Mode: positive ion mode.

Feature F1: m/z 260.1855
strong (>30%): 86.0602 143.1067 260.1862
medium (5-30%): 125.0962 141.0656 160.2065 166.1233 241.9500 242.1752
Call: The ion is C13H26NO4+. It comes off at 1.6 min.
Fragment ions: m/z 260.1862 C13H26NO4+ (precursor); m/z 242.1752 C13H24NO3+ loss of H2O; m/z 166.1233 C10H16NO+ loss of C3H10O3; m/z 143.1067 C8H15O2+; m/z 125.0962 C8H13O+; m/z 86.0602 C4H8NO+

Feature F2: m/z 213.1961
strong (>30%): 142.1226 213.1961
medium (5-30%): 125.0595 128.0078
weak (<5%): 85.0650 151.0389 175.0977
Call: C12H25N2O+; most likely C12H24N2O as [M+H]+. No structure assigned. It comes off at 1.1 min.
Fragment ions: m/z 213.1961 C12H25N2O+ (precursor); m/z 142.1226 C8H16NO+ loss of C4H9N

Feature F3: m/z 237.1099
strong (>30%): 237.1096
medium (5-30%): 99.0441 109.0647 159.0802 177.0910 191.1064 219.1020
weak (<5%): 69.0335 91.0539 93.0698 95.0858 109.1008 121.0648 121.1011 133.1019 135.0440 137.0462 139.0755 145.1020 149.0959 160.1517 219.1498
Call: The ion is C11H18NaO4+. This ion alone may not settle the call. It comes off at 2.3 min.
Fragment ions: m/z 237.1096 C11H18NaO4+ (precursor); m/z 177.0910 C11H13O2+ loss of H5NaO2; m/z 159.0802 C11H11O+ loss of H7NaO3; m/z 149.0959 C10H13O+ loss of CH5NaO3; m/z 139.0755 C8H11O2+ loss of C3H7NaO2; m/z 135.0440 C8H7O2+; m/z 121.0648 C8H9O+; m/z 109.1008 C8H13+; m/z 109.0647 C7H9O+; m/z 99.0441 C5H7O2+; m/z 95.0858 C7H11+; m/z 93.0698 C7H9+; m/z 91.0539 C7H7+; m/z 69.0335 C4H5O+

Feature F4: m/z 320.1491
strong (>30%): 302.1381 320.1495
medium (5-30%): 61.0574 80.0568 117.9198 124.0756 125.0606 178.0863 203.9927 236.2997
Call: The ion is C17H22NO5+. It comes off at 1.0 min.
Chance of each structure for C17H21NO5 [M+H]+: COc1ccccc1OCCNCC(O)c1ccc(O)c(O)c1: 0.10; CN1CCC23c4c5ccc(O)c4OC2C(O)(O)CCC3(O)C1C5: 0.04; CN1CCC2C3Oc4cc(ccc4O)CC1C2(O)C(O)CC3=O: 0.03; not listed: 0.83
Fragment ions: m/z 320.1495 C17H22NO5+ (precursor); m/z 302.1381 C17H20NO4+ loss of H2O; m/z 178.0863 C10H12NO2+; m/z 125.0606 C7H9O2+; m/z 124.0756 C7H10NO+

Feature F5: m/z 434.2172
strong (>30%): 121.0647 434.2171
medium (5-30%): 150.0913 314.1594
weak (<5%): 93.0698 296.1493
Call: Formula only (level 4): ion C23H32NO7+; adduct uncertain. It comes off at 2.1 min.
Fragment ions: m/z 434.2171 C23H32NO7+ (precursor); m/z 314.1594 C15H24NO6+; m/z 150.0913 C9H12NO+; m/z 121.0647 C8H9O+

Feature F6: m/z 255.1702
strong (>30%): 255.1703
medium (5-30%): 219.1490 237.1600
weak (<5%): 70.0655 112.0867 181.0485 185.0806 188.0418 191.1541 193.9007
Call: C13H23N2O3+; most likely C13H22N2O3 as [M+H]+. No structure assigned. It comes off at 2.2 min.
Chance of each structure for C13H22N2O3 [M+H]+: O=C(O)CCCCCCCCC(O)c1cnc[nH]1 (in silico): 0.11; not listed: 0.89
Fragment ions: m/z 255.1703 C13H23N2O3+ (precursor); m/z 237.1600 C13H21N2O2+ loss of H2O; m/z 219.1490 C13H19N2O+ loss of 2 H2O; m/z 191.1541 C12H19N2+ loss of CH2O2 + H2O; m/z 70.0655 C4H8N+

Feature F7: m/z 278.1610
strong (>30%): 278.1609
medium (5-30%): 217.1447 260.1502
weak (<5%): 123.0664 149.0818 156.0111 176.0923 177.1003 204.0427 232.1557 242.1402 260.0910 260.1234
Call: Best ion formula, uncertain: C13H20N5O2+. It comes off at 2.6 min.
Chance of each structure for C13H19N5O2 [M+H]+: CCc1nc2ncnn2c(N)c1CCCCCC(=O)O: 0.31; not listed: 0.69
Fragment ions: m/z 278.1609 C13H20N5O2+ (precursor); m/z 260.1502 C13H18N5O+ loss of H2O; m/z 232.1557 C12H18N5+ loss of CH2O2; m/z 217.1447 C12H17N4+ loss of CH3NO2; m/z 176.0923 C8H10N5+; m/z 123.0664 C5H7N4+

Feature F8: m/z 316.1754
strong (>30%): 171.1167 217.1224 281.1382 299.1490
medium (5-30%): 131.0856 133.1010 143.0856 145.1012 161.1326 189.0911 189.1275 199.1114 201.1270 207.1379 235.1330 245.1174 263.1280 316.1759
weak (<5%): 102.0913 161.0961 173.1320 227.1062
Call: C15H26NO6+; most likely C15H22O6 as [M+NH4]+. No structure assigned. It comes off at 2.4 min.
Fragment ions: m/z 316.1759 C15H26NO6+ (precursor); m/z 299.1490 C15H23O6+ loss of NH3; m/z 281.1382 C15H21O5+ loss of H2O + NH3; m/z 263.1280 C15H19O4+ loss of 2 H2O + NH3; m/z 245.1174 C15H17O3+ loss of H9NO3; m/z 235.1330 C14H19O3+ loss of CH7NO3; m/z 227.1062 C15H15O2+ loss of H11NO4; m/z 217.1224 C14H17O2+ loss of CH9NO4; m/z 207.1379 C13H19O2+; m/z 201.1270 C14H17O+; m/z 199.1114 C14H15O+; m/z 189.1275 C13H17O+; m/z 189.0911 C12H13O2+; m/z 173.1320 C13H17+; m/z 171.1167 C13H15+; m/z 161.1326 C12H17+; m/z 161.0961 C11H13O+; m/z 143.0856 C11H11+; m/z 131.0856 C10H11+

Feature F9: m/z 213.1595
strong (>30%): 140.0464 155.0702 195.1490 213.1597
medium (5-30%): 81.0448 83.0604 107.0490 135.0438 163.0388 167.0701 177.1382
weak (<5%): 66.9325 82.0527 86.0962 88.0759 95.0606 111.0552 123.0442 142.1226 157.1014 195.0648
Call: C11H21N2O2+; most likely C11H20N2O2 as [M+H]+. No structure assigned. It comes off at 1.9 min.
Fragment ions: m/z 213.1597 C11H21N2O2+ (precursor); m/z 195.1490 C11H19N2O+ loss of H2O; m/z 177.1382 C11H17N2+ loss of 2 H2O; m/z 142.1226 C8H16NO+ loss of C3H5NO; m/z 111.0552 C5H7N2O+; m/z 107.0490 C7H7O+; m/z 95.0606 C5H7N2+; m/z 88.0759 C4H10NO+; m/z 86.0962 C5H12N+; m/z 83.0604 C4H7N2+; m/z 81.0448 C4H5N2+

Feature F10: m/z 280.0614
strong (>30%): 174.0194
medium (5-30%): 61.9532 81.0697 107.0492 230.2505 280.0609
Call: The ion is C11H15NNaO4S+. Likely class: Phenols. It comes off at 1.1 min.
Fragment ions: m/z 280.0609 C11H15NNaO4S+ (precursor); m/z 174.0194 C4H9NNaO3S+; m/z 107.0492 C7H7O+; m/z 81.0697 C6H9+

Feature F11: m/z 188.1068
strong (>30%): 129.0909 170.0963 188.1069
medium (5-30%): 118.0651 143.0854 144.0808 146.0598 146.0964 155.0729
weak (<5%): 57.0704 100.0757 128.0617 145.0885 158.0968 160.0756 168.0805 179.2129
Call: The ion is C12H14NO+. It comes off at 1.4 min.
Fragment ions: m/z 188.1069 C12H14NO+ (precursor); m/z 170.0963 C12H12N+ loss of H2O; m/z 160.0756 C10H10NO+ loss of C2H4; m/z 158.0968 C11H12N+ loss of CH2O; m/z 155.0729 C11H9N+•; m/z 146.0964 C10H12N+ loss of C2H2O; m/z 146.0598 C9H8NO+ loss of C3H6; m/z 144.0808 C10H10N+ loss of C2H4O; m/z 143.0854 C11H11+ loss of CH3NO; m/z 118.0651 C8H8N+ loss of C4H6O; m/z 100.0757 C5H10NO+ loss of C7H4; m/z 57.0704 C4H9+

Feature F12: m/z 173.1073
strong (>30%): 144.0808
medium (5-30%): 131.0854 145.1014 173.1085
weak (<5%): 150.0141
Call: The ion is C11H13N2+. Likely class: Indoles and derivatives. It comes off at 2.2 min.
Fragment ions: m/z 173.1085 C11H13N2+ (precursor); m/z 144.0808 C10H10N+ loss of CH3N; m/z 131.0854 C10H11+ loss of CH2N2

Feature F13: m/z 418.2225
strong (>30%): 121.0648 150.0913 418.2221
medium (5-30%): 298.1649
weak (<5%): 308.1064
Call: The ion is C23H32NO6+. It comes off at 2.2 min.
Fragment ions: m/z 418.2221 C23H32NO6+ (precursor); m/z 298.1649 C15H24NO5+; m/z 150.0913 C9H12NO+; m/z 121.0648 C8H9O+

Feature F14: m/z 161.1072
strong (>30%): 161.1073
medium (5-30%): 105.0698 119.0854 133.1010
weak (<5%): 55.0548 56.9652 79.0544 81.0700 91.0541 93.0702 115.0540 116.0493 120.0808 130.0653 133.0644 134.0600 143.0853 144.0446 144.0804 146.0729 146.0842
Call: The ion is C10H13N2+. It comes off at 2.5 min.
Fragment ions: m/z 161.1073 C10H13N2+ (precursor); m/z 144.0804 C10H10N+ loss of NH3; m/z 130.0653 C9H8N+ loss of CH5N; m/z 120.0808 C8H10N+ loss of C2H3N; m/z 119.0854 C9H11+ loss of CH2N2; m/z 116.0493 C8H6N+ loss of C2H7N; m/z 115.0540 C9H7+ loss of CH6N2; m/z 105.0698 C8H9+ loss of C2H4N2; m/z 93.0702 C7H9+ loss of C3H4N2; m/z 91.0541 C7H7+ loss of C3H6N2; m/z 81.0700 C6H9+ loss of C4H4N2; m/z 79.0544 C6H7+ loss of C4H6N2; m/z 55.0548 C4H7+

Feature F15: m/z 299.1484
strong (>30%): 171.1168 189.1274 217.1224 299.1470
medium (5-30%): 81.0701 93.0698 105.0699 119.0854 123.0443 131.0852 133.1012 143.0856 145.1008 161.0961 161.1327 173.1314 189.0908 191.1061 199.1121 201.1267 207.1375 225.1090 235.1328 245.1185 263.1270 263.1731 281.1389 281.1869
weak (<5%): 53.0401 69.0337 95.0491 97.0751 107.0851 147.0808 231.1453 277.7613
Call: Level 3: related to the [M+H]+ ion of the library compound, CC1C(=O)OC2C1CCC1(C)C(=O)C(=O)C(O)C(C)C21, with +H2O (+18.0106 Da). Ion formula C15H23O6+. Treat the relationship as a lead only. It comes off at 2.4 min.
Fragment ions: m/z 299.1470 C15H23O6+ (precursor); m/z 281.1389 C15H21O5+ loss of H2O; m/z 263.1270 C15H19O4+ loss of 2 H2O; m/z 235.1328 C14H19O3+ loss of CH2O2 + H2O; m/z 217.1224 C14H17O2+ loss of CH6O4; m/z 207.1375 C13H19O2+ loss of C2H4O4; m/z 199.1121 C14H15O+; m/z 191.1061 C12H15O2+; m/z 189.1274 C13H17O+; m/z 189.0908 C12H13O2+; m/z 171.1168 C13H15+; m/z 161.1327 C12H17+; m/z 161.0961 C11H13O+; m/z 147.0808 C10H11O+; m/z 143.0856 C11H11+; m/z 131.0852 C10H11+; m/z 119.0854 C9H11+; m/z 107.0851 C8H11+; m/z 105.0699 C8H9+; m/z 95.0491 C6H7O+; m/z 93.0698 C7H9+; m/z 69.0337 C4H5O+

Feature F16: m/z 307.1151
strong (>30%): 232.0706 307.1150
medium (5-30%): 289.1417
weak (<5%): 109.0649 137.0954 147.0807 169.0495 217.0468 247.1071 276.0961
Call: C14H20NaO6+; most likely C14H20O6 as [M+Na]+. No structure assigned. Likely class: Cinnamyl alcohols. It comes off at 2.7 min.
Chance of each structure for C14H20O6 [M+Na]+: COc1cc(C=CCO)cc(OC)c1OC(CO)CO: 0.48; not listed: 0.52
Fragment ions: m/z 307.1150 C14H20NaO6+ (precursor); m/z 232.0706 C11H13NaO4+•; m/z 109.0649 C7H9O+

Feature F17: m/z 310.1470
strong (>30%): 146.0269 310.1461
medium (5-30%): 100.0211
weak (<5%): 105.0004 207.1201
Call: C16H24NO3S+; most likely C16H23NO3S as [M+H]+. No structure assigned. Likely class: Carboxylic acids and derivatives. It comes off at 1.9 min.
Chance of each structure for C16H23NO3S [M+H]+: CCC(C)(C)c1ccc(OCC2NC(C(=O)O)CS2)cc1: 0.16; Cc1ccc(C(C)(C)C)c(OCC2NC(C(=O)O)CS2)c1: 0.04; not listed: 0.80
Fragment ions: m/z 310.1461 C16H24NO3S+ (precursor); m/z 207.1201 C13H19S+; m/z 146.0269 C5H8NO2S+; m/z 105.0004 C3H5O2S+; m/z 100.0211 C4H6NS+

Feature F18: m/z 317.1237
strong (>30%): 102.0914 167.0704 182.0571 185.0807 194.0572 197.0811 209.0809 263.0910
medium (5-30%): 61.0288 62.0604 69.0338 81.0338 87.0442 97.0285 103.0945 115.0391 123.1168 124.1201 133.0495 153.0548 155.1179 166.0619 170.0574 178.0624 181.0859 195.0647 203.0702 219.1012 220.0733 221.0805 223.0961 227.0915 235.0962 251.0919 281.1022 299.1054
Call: C14H21O8+; most likely C14H20O8 as [M+H]+. No structure assigned. It comes off at 2.2 min.
Fragment ions: m/z 281.1022 C14H17O6+ loss of 2 H2O; m/z 263.0910 C14H15O5+ loss of 3 H2O; m/z 251.0919 C13H15O5+ loss of CH6O3; m/z 235.0962 C13H15O4+ loss of CH6O4; m/z 227.0915 C11H15O5+ loss of C3H6O3; m/z 223.0961 C12H15O4+ loss of C2H6O4; m/z 221.0805 C12H13O4+ loss of C2H8O4; m/z 219.1012 C13H15O3+ loss of CH6O5; m/z 209.0809 C11H13O4+; m/z 203.0702 C12H11O3+; m/z 197.0811 C10H13O4+; m/z 195.0647 C10H11O4+; m/z 194.0572 C10H10O4+•; m/z 185.0807 C9H13O4+; m/z 182.0571 C9H10O4+•; m/z 181.0859 C10H13O3+; m/z 178.0624 C10H10O3+•; m/z 170.0574 C8H10O4+•; m/z 167.0704 C9H11O3+; m/z 153.0548 C8H9O3+; m/z 133.0495 C5H9O4+; m/z 123.1168 C9H15+; m/z 115.0391 C5H7O3+; m/z 97.0285 C5H5O2+; m/z 87.0442 C4H7O2+; m/z 81.0338 C5H5O+; m/z 69.0338 C4H5O+; m/z 61.0288 C2H5O2+

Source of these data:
Source given for the study: environmental samples
MS platform: Q Exactive
Preparation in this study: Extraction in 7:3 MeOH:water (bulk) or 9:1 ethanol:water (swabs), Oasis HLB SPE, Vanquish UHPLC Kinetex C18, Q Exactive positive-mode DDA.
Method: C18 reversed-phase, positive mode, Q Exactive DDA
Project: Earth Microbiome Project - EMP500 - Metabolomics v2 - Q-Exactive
